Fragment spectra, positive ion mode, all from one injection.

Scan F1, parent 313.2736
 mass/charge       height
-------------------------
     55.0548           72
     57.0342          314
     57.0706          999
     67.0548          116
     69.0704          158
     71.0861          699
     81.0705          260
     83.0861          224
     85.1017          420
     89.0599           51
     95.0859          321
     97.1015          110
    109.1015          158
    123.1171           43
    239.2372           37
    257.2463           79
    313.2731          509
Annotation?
Ion formula C19H37O3+; adduct and structure open. Class: Glycerolipids. tR 6.8 min.
Peak formulas, by exact mass: m/z 313.2731 precursor; m/z 123.1171 C9H15+; m/z 109.1015 C8H13+; m/z 97.1015 C7H13+; m/z 95.0859 C7H11+; m/z 85.1017 C6H13+; m/z 83.0861 C6H11+; m/z 81.0705 C6H9+; m/z 71.0861 C5H11+; m/z 69.0704 C5H9+; m/z 67.0548 C5H7+; m/z 57.0706 C4H9+; m/z 57.0342 C3H5O+; m/z 55.0548 C4H7+

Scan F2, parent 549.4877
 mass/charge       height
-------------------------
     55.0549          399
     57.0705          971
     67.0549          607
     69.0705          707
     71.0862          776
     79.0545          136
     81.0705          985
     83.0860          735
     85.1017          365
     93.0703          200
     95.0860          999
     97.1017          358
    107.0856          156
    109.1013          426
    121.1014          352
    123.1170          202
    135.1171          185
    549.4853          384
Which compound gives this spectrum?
Ion formula C35H65O4+; adduct and structure open. tR 6.7 min.
Peak formulas, by exact mass: m/z 549.4853 precursor; m/z 135.1171 C10H15+; m/z 123.1170 C9H15+; m/z 121.1014 C9H13+; m/z 109.1013 C8H13+; m/z 107.0856 C8H11+; m/z 97.1017 C7H13+; m/z 95.0860 C7H11+; m/z 93.0703 C7H9+; m/z 85.1017 C6H13+; m/z 83.0860 C6H11+; m/z 81.0705 C6H9+; m/z 79.0545 C6H7+; m/z 71.0862 C5H11+; m/z 69.0705 C5H9+; m/z 67.0549 C5H7+; m/z 57.0705 C4H9+; m/z 55.0549 C4H7+

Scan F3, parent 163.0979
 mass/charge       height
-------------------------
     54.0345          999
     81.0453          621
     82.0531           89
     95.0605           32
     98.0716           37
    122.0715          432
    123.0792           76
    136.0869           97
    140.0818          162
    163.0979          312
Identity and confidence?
Ion formula C8H11N4+; adduct and structure open. tR 6.5 min.
Peak formulas, by exact mass: m/z 163.0979 precursor; m/z 136.0869 C7H10N3+; m/z 122.0715 C6H8N3+; m/z 81.0453 C4H5N2+; m/z 54.0345 C3H4N+

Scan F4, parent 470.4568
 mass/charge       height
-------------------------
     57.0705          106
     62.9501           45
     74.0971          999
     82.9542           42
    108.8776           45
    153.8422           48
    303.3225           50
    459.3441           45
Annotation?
Ion formula C29H60NO3+; adduct and structure open. tR 6.5 min.
Peak formulas, by exact mass: m/z 57.0705 C4H9+

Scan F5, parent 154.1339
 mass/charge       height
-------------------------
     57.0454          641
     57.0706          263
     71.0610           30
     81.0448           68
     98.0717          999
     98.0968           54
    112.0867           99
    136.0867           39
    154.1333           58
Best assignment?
Ion C8H16N3+, likely [M+H]+ of C8H15N3; structure open. tR 6.7 min.
Peak formulas, by exact mass: m/z 154.1333 precursor; m/z 112.0867 C5H10N3+; m/z 98.0968 C6H12N+; m/z 98.0717 C4H8N3+; m/z 81.0448 C4H5N2+; m/z 57.0706 C4H9+; m/z 57.0454 C2H5N2+

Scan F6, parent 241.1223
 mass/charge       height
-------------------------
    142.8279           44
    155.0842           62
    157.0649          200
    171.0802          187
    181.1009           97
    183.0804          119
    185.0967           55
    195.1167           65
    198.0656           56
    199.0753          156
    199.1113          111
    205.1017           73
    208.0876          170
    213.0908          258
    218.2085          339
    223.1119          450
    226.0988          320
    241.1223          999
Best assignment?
Ion formula C16H17O2+; adduct and structure open. tR 6.6 min.
Peak formulas, by exact mass: m/z 241.1223 precursor; m/z 226.0988 C15H14O2+•; m/z 223.1119 C16H15O+; m/z 213.0908 C14H13O2+; m/z 205.1017 C16H13+; m/z 199.0753 C13H11O2+; m/z 195.1167 C15H15+; m/z 185.0967 C13H13O+; m/z 183.0804 C13H11O+; m/z 181.1009 C14H13+; m/z 171.0802 C12H11O+; m/z 157.0649 C11H9O+

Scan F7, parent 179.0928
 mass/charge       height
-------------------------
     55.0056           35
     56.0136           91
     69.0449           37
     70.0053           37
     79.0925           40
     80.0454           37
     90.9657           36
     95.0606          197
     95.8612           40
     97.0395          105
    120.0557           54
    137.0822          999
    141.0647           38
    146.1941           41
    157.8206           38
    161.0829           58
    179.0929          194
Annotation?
Ion formula C8H11N4O+; adduct and structure open. tR 6.7 min.
Peak formulas, by exact mass: m/z 179.0929 precursor; m/z 161.0829 C8H9N4+; m/z 137.0822 C6H9N4+; m/z 120.0557 C6H6N3+; m/z 97.0395 C4H5N2O+; m/z 95.0606 C5H7N2+; m/z 56.0136 C2H2NO+

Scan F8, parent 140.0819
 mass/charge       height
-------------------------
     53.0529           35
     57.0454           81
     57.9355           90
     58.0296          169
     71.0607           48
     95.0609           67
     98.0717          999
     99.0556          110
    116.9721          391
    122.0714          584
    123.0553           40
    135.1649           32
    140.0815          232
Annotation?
Ion C6H10N3O+, likely [M+H]+ of C6H9N3O; structure open. tR 6.5 min.
Peak formulas, by exact mass: m/z 140.0815 precursor; m/z 123.0553 C6H7N2O+; m/z 122.0714 C6H8N3+; m/z 99.0556 C4H7N2O+; m/z 98.0717 C4H8N3+; m/z 95.0609 C5H7N2+; m/z 71.0607 C3H7N2+; m/z 58.0296 C2H4NO+; m/z 57.0454 C2H5N2+

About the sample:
Organism or sample type: Synechococcus elongatus
MS platform: Q Exactive HF
Preparation in this study: Cell extract incubated 2 h with E. coli CutA, precipitated/extracted with ethyl acetate, dried, resuspended in 50% MeOH; LC-MS on Q Exactive HF.
Sample: treatment: no protein control; genotype: cutA knockout; material: cell extract; extract: ethyl acetate, resuspended in 50% methanol
Data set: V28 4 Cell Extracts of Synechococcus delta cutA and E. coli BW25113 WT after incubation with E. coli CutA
